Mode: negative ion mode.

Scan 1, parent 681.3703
681.370   100 precursor | 59.014   52 C2H3O2- | 71.014   40 C3H3O2- | 61.988   35 | 101.024   27 C4H5O3- | 89.024   23 C3H5O3- | 113.025   16 C5H5O3- | 85.030   15 C4H5O2- | 519.318   13 C26H47O10- | 119.035   10 C4H7O4- | 501.307   8 C26H45O9- | 73.029   7 C3H5O2- | 96.960   5 | 83.014   5 C4H3O2- | 161.046   4 C6H9O5- | 95.014   4 C5H3O2- | 87.009   3 C3H3O3- | 72.993   3 C2HO3-
ID: The ion is C32H57O15-. Energy setting: 27.5.

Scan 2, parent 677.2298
59.014   100 C2H3O2- | 309.134   65 | 249.113   43 C14H17O4- | 205.123   42 | 471.185   28 | 71.014   23 C3H3O2- | 411.166   22 | 187.113   19 C13H15O- | 161.133   18 C12H17- | 113.024   16 C5H5O3- | 88.988   15 C2HO4- | 101.024   14 C4H5O3- | 61.988   13 | 89.024   12 C3H5O3- | 85.029   10 C4H5O2- | 115.004   8 C4H3O4- | 123.045   7 C7H7O2- | 429.176   7
ID: The ion is C29H41O18-. Energy setting: 27.5.

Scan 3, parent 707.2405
105.019   100 C3H5O4- | 123.045   36 C7H7O2- | 153.056   36 C8H9O3- | 75.009   22 C2H3O3- | 527.176   17 | 285.041   12 C15H9O6- | 127.077   11 C7H11O2- | 285.098   8 | 171.066   6 C8H11O4- | 59.014   6 C2H3O2- | 71.014   6 C3H3O2- | 447.093   5 | 249.061   5 C9H13O8- | 707.238   5 precursor | 87.009   5 C3H3O3- | 373.114   4 | 72.993   4 C2HO3- | 89.024   4
ID: C30H43O19-; most likely C30H44O19 as [M-H]-. No structure assigned. Energy setting: 27.5.

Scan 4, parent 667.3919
667.391   100 precursor | 59.014   39 C2H3O2- | 147.045   38 C9H7O2- | 71.014   25 C3H3O2- | 101.024   20 C4H5O3- | 113.024   10 C5H5O3- | 61.988   10 | 85.030   10 C4H5O2- | 73.029   7 C3H5O2- | 89.024   6 C3H5O3- | 607.366   5 | 161.045   4 C6H9O5- | 519.315   4 | 83.014   4 C4H3O2- | 331.177   3 C16H27O7- | 445.317   3 C24H45O7- | 99.009   3 C4H3O3- | 119.035   2 C4H7O4-
ID: The ion is C32H59O14-. Energy setting: 27.5.

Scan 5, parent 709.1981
115.004   100 C4H3O4- | 383.098   69 | 123.045   56 C7H7O2- | 71.014   41 C3H3O2- | 401.108   13 | 547.145   10 | 119.050   8 C8H7O- | 96.993   8 C4HO3- | 163.040   7 C9H7O3- | 384.102   6 | 277.056   3 | 59.014   2 | 95.050   2 | 116.007   2 | 175.025   2 | 161.045   2 | 279.050   2 | 124.049   2
ID: The ion is C32H37O18-. Energy setting: 27.5.

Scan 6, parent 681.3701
681.370   100 precursor | 59.014   49 C2H3O2- | 271.097   43 | 71.014   39 C3H3O2- | 255.066   26 | 89.024   23 C3H5O3- | 101.024   23 C4H5O3- | 519.316   17 | 145.051   16 C6H9O4- | 61.988   15 | 85.029   15 C4H5O2- | 256.074   14 | 113.025   12 C5H5O3- | 475.161   11 | 413.143   7 | 119.035   7 C4H7O4- | 123.045   6 C7H7O2- | 457.170   6
ID: The ion is C32H57O15-. Energy setting: 27.5.

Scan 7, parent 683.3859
683.385   100 precursor | 59.014   50 C2H3O2- | 71.014   35 C3H3O2- | 101.024   24 C4H5O3- | 89.024   23 C3H5O3- | 521.332   14 | 85.030   14 C4H5O2- | 113.024   13 C5H5O3- | 61.988   11 | 119.035   10 C4H7O4- | 129.056   5 C6H9O3- | 73.029   5 C3H5O2- | 127.077   4 C7H11O2- | 83.014   4 C4H3O2- | 161.046   4 C6H9O5- | 99.081   4 C6H11O- | 153.056   4 C8H9O3- | 349.128   4
ID: The ion is C32H59O15-. Energy setting: 27.5.

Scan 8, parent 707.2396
105.019   100 C3H5O4- | 123.045   35 C7H7O2- | 153.056   35 C8H9O3- | 75.009   21 C2H3O3- | 527.177   15 | 127.076   11 C7H11O2- | 285.040   11 | 285.097   8 | 59.014   7 C2H3O2- | 707.238   6 precursor | 249.061   6 C9H13O8- | 171.066   5 C8H11O4- | 71.014   5 C3H3O2- | 447.092   5 | 72.993   4 C2HO3- | 87.009   4 | 255.030   4 | 284.033   3
ID: C30H43O19-; most likely C30H44O19 as [M-H]-. No structure assigned. Energy setting: 27.5.

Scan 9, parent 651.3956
651.396   100 precursor | 59.014   16 C2H3O2- | 71.014   15 C3H3O2- | 101.024   11 C4H5O3- | 489.343   11 | 89.024   7 C3H5O3- | 113.024   6 C5H5O3- | 85.029   6 C4H5O2- | 327.291   6 C20H39O3- | 73.029   4 C3H5O2- | 309.281   4 C20H37O2- | 119.035   3 C4H7O4- | 147.046   3 C9H7O2- | 61.988   3 | 121.029   3 C7H5O2- | 83.014   2 C4H3O2- | 283.025   2 | 221.066   2
ID: The ion is C32H59O13-. Energy setting: 27.5.

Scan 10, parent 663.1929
59.014   100 C2H3O2- | 203.056   40 C8H11O6- | 71.014   23 C3H3O2- | 221.066   22 C8H13O7- | 147.045   17 C9H7O2- | 113.024   13 C5H5O3- | 161.046   11 C6H9O5- | 101.024   11 C4H5O3- | 83.014   11 C4H3O2- | 127.004   8 C5H3O4- | 61.988   8 | 247.046   7 | 85.029   6 C4H5O2- | 395.097   6 | 73.029   6 C3H5O2- | 111.009   5 C5H3O3- | 89.025   5 C3H5O3- | 123.045   5 C7H7O2-
ID: The ion is C31H35O16-. Energy setting: 27.5.

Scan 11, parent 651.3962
651.396   100 precursor | 59.014   67 C2H3O2- | 71.014   52 C3H3O2- | 89.024   44 C3H5O3- | 101.024   33 C4H5O3- | 119.035   21 C4H7O4- | 113.025   19 C5H5O3- | 61.988   16 | 85.030   14 C4H5O2- | 489.344   9 C26H49O8- | 73.029   8 C3H5O2- | 179.056   8 C6H11O6- | 161.046   7 C6H9O5- | 72.993   6 C2HO3- | 83.014   6 C4H3O2- | 143.035   5 C6H7O4- | 95.014   5 C5H3O2- | 87.009   5 C3H3O3-
ID: The ion is C32H59O13-. Energy setting: 27.5.

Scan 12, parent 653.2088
88.988   100 C2HO4- | 60.993   16 CHO3-
ID: The ion is C30H37O16-. Energy setting: 27.5.

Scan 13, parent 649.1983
163.040   100 C9H7O3- | 119.050   91 C8H7O- | 89.024   31 C3H5O3- | 59.014   31 C2H3O2- | 179.056   26 C6H11O6- | 205.050   25 C11H9O4- | 101.024   22 C4H5O3- | 71.014   22 C3H3O2- | 161.061   20 C10H9O2- | 145.029   17 C9H5O2- | 325.093   15 | 125.024   11 C6H5O3- | 133.066   10 C9H9O- | 113.024   9 C5H5O3- | 187.040   8 C11H7O3- | 161.046   6 C6H9O5- | 85.030   5 C4H5O2- | 164.043   5
ID: C27H37O18-; most likely C27H38O18 as [M-H]-. No structure assigned. Energy setting: 27.5.

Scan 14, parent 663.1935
59.014   100 C2H3O2- | 203.056   43 C8H11O6- | 221.066   25 C8H13O7- | 71.014   23 C3H3O2- | 147.045   16 C9H7O2- | 161.046   11 C6H9O5- | 101.024   10 C4H5O3- | 113.024   10 C5H5O3- | 83.014   10 C4H3O2- | 247.046   7 C9H11O8- | 127.004   7 C5H3O4- | 61.988   7 | 85.030   6 C4H5O2- | 395.098   5 | 73.029   5 C3H5O2- | 89.024   5 C3H5O3- | 123.045   4 C7H7O2- | 371.099   4 C16H19O10-
ID: The ion is C31H35O16-. Energy setting: 27.5.

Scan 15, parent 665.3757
665.375   100 precursor | 59.014   53 C2H3O2- | 71.014   42 C3H3O2- | 89.024   26 C3H5O3- | 101.024   26 C4H5O3- | 113.024   17 C5H5O3- | 503.323   17 C26H47O9- | 85.030   17 C4H5O2- | 119.035   11 C4H7O4- | 61.988   10 | 73.029   7 C3H5O2- | 83.014   5 C4H3O2- | 161.045   4 C6H9O5- | 111.009   4 C5H3O3- | 133.014   4 C4H5O5- | 179.056   4 C6H11O6- | 72.993   3 C2HO3- | 95.014   3 C5H3O2-
ID: Best ion formula, uncertain: C32H57O14-. Energy setting: 27.5.

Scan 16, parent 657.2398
59.014   100 C2H3O2- | 225.077   79 C11H13O5- | 195.066   44 C10H11O4- | 387.145   32 | 165.019   31 C8H5O4- | 180.043   26 C9H8O4-• | 435.167   21 C22H27O9- | 209.082   20 C11H13O4- | 179.035   17 C9H7O4- | 61.988   14 | 194.058   12 C10H10O4-• | 210.053   9 | 167.035   7 C8H7O4- | 161.024   5 C9H5O3- | 372.121   4 | 123.045   4 | 226.080   3 | 357.097   3
ID: The ion is C30H41O16-. Energy setting: 27.5.

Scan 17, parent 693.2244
179.056   100 C6H11O6- | 59.014   88 C2H3O2- | 89.024   80 C3H5O3- | 351.129   72 | 71.014   59 C3H3O2- | 119.035   36 C4H7O4- | 101.024   34 C4H5O3- | 127.076   29 C7H11O2- | 129.056   26 C6H9O3- | 161.025   23 C9H5O3- | 113.024   23 C5H5O3- | 153.055   16 C8H9O3- | 341.087   14 | 161.045   9 C6H9O5- | 143.035   7 C6H7O4- | 85.030   6 C4H5O2- | 171.066   6 | 133.029   6 C8H5O2-
ID: The ion is C29H41O19-. Energy setting: 27.5.

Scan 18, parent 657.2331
495.181   100 C31H27O6- | 480.157   49 | 496.185   13 | 211.134   10 C12H19O3- | 225.055   8 | 209.118   8 C12H17O3- | 479.150   8 C30H23O6- | 163.040   8 C9H7O3- | 119.050   6 C8H7O- | 481.161   6 | 657.237   6 precursor | 446.120   5 | 143.050   5 C10H7O- | 61.988   4 | 224.048   4 | 465.134   4 | 133.029   4 | 59.014   3
ID: C37H37O11-; most likely C37H38O11 as [M-H]-. No structure assigned. Energy setting: 27.5.

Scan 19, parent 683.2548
59.014   100 C2H3O2- | 89.024   85 C3H5O3- | 71.014   68 C3H3O2- | 521.202   63 | 179.056   44 C6H11O6- | 101.024   42 C4H5O3- | 119.035   39 C4H7O4- | 113.024   30 C5H5O3- | 341.139   21 | 161.046   13 C6H9O5- | 85.030   10 C4H5O2- | 143.035   10 C6H7O4- | 88.988   9 C2HO4- | 521.129   8 | 189.055   8 | 190.063   6 | 131.035   6 C5H7O4- | 160.053   6
ID: C32H43O16-; most likely C32H44O16 as [M-H]-. No structure assigned. Energy setting: 27.5.
Chance of each structure for C32H44O16 [M-H]-: COc1cc(CC2COC(c3ccc(O)c(OC)c3)C2COC2OC(CO)C(O)C(O)C2OC2OC(CO)C(O)C(O)C2O)ccc1O: 0.13; COc1cc(CC2COC(c3ccc(O)c(OC)c3)C2COC2OC(COC3OC(CO)C(O)C(O)C3O)C(O)C(O)C2O)ccc1O (in silico): 0.09; something else: 0.78

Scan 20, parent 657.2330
495.182   100 C31H27O6- | 463.155   35 C30H23O5- | 448.131   22 | 405.113   15 | 496.187   14 | 447.124   12 | 211.134   8 C12H19O3- | 61.988   8 | 461.138   6 | 449.137   6 | 480.159   5 | 446.117   5 | 209.118   5 | 464.160   5 | 59.014   4 C2H3O2- | 163.040   4 C9H7O3- | 119.050   4 | 657.237   4 precursor
ID: C37H37O11-; most likely C37H38O11 as [M-H]-. No structure assigned. Energy setting: 27.5.

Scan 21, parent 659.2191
171.066   100 C8H11O4- | 127.076   93 C7H11O2- | 659.218   28 precursor | 119.050   17 C8H7O- | 163.040   15 C9H7O3- | 161.061   7 C10H9O2- | 205.050   7 C11H9O4- | 113.024   6 C5H5O3- | 325.092   5 | 145.030   5 C9H5O2- | 71.014   3 | 172.069   3 | 133.066   3 | 85.029   3 | 59.014   2 | 128.080   2 | 73.029   2 | 115.004   2
ID: C29H39O17-; most likely C29H40O17 as [M-H]-. No structure assigned. Energy setting: 27.5.

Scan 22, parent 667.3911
667.391   100 precursor | 71.014   32 C3H3O2- | 59.014   29 C2H3O2- | 101.024   27 C4H5O3- | 505.338   20 C26H49O9- | 85.030   16 C4H5O2- | 113.024   13 C5H5O3- | 89.024   12 C3H5O3- | 73.029   9 C3H5O2- | 83.014   5 C4H3O2- | 111.009   5 C5H3O3- | 55.019   4 C3H3O- | 99.009   4 C4H3O3- | 87.009   3 C3H3O3- | 161.046   3 C6H9O5- | 61.988   3 | 119.035   3 C4H7O4- | 125.024   3 C6H5O3-
ID: The ion is C32H59O14-. Energy setting: 27.5.

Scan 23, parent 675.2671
675.268   100 precursor | 643.241   62 C34H35N4O9- (loss of CH4O) | 152.072   43 C8H10NO2- | 59.014   35 C2H3O2- | 599.249   31 | 61.988   30 | 122.061   30 C7H8NO- | 189.077   27 C8H13O5- | 319.129   21 C13H21NO8-• | 301.120   21 C16H17N2O4- | 416.164   21 | 581.241   16 | 129.056   15 C6H9O3- | 127.040   14 C6H7O3- | 101.024   13 C4H5O3- | 111.045   13 C6H7O2- | 255.113   12 C12H17NO5-• | 355.129   12 C16H21NO8-•
ID: The ion is C35H39N4O10-. Energy setting: 27.5.

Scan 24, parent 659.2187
127.076   100 C7H11O2- | 171.066   94 C8H11O4- | 659.219   50 precursor | 119.050   21 C8H7O- | 205.050   21 C11H9O4- | 163.040   20 C9H7O3- | 161.061   17 C10H9O2- | 145.030   10 C9H5O2- | 265.071   7 | 133.066   7 C9H9O- | 59.014   4 C2H3O2- | 325.092   4 | 61.988   3 | 367.102   3 | 71.014   3 | 172.070   3 | 235.060   3 | 391.194   3
ID: C29H39O17-; most likely C29H40O17 as [M-H]-. No structure assigned. Energy setting: 27.5.

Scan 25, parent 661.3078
309.207   100 C18H29O4- | 71.014   73 C3H3O2- | 545.297   61 | 291.197   26 C18H27O3- | 253.093   22 C9H17O8- | 72.993   18 C2HO3- | 115.004   15 C4H3O4- | 59.014   12 C2H3O2- | 661.307   11 precursor | 643.298   11 C31H47O14- (loss of H2O) | 89.024   9 C3H5O3- | 310.211   9 | 546.302   8 | 101.024   8 C4H5O3- | 61.988   6 | 133.014   5 C4H5O5- | 197.118   3 | 113.024   3
ID: C31H49O15-; most likely C31H50O15 as [M-H]-. No structure assigned. Energy setting: 27.5.

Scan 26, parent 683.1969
327.087   100 C22H11F2N-• | 93.034   25 C6H5O- | 119.050   19 C8H7O- | 265.086   19 C10H10FN6O2- | 143.050   15 C10H7O- | 61.988   15 | 59.014   12 C2H3O2- | 108.022   11 | 163.040   11 | 328.089   10 | 152.011   8 | 71.014   7 C3H3O2- | 153.056   6 C8H9O3- | 96.993   6 C4HO3- | 237.091   6 | 309.077   5 C11H10FN6O4- | 133.030   5 C8H5O2- | 123.045   5 C7H7O2-
ID: Formula only (level 4): ion C37H25F2N8O4-; adduct uncertain. Energy setting: 27.5.

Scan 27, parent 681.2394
89.024   100 C3H5O3- | 59.014   93 C2H3O2- | 339.123   91 | 309.077   75 | 71.014   70 C3H3O2- | 324.100   47 | 179.056   45 C6H11O6- | 119.035   38 C4H7O4- | 101.024   32 C4H5O3- | 113.024   28 C5H5O3- | 281.082   19 | 61.988   16 | 161.045   14 C6H9O5- | 323.092   13 | 340.126   11 | 143.035   9 C6H7O4- | 263.071   9 | 85.029   9 C4H5O2-
ID: The ion is C32H41O16-. Energy setting: 27.5.

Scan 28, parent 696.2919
696.292   100 precursor | 127.051   33 C5H7N2O2- | 652.264   31 C31H36F2N9O3S- (loss of C2H4O) | 164.072   28 | 445.210   26 | 632.295   24 | 588.266   18 | 147.045   18 C9H7O2- | 61.988   17 | 489.235   15 | 184.073   12 | 128.036   9 | 186.125   9 C8H16N3O2- | 59.014   9 C2H3O2- | 678.283   9 C33H38F2N9O3S- (loss of H2O) | 129.103   8 C6H13N2O- | 277.156   8 | 124.040   7 C6H6NO2-
ID: The ion is best explained as C33H40F2N9O4S-. Energy setting: 27.5.

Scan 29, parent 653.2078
88.988   100 C2HO4- | 60.993   16 CHO3- | 59.014   2 | 61.988   2 | 71.014   1 | 89.991   1
ID: The ion is C30H37O16-. Energy setting: 27.5.

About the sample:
Species named by the depositors: Bletilla striata
Instrument: Q Exactive
Data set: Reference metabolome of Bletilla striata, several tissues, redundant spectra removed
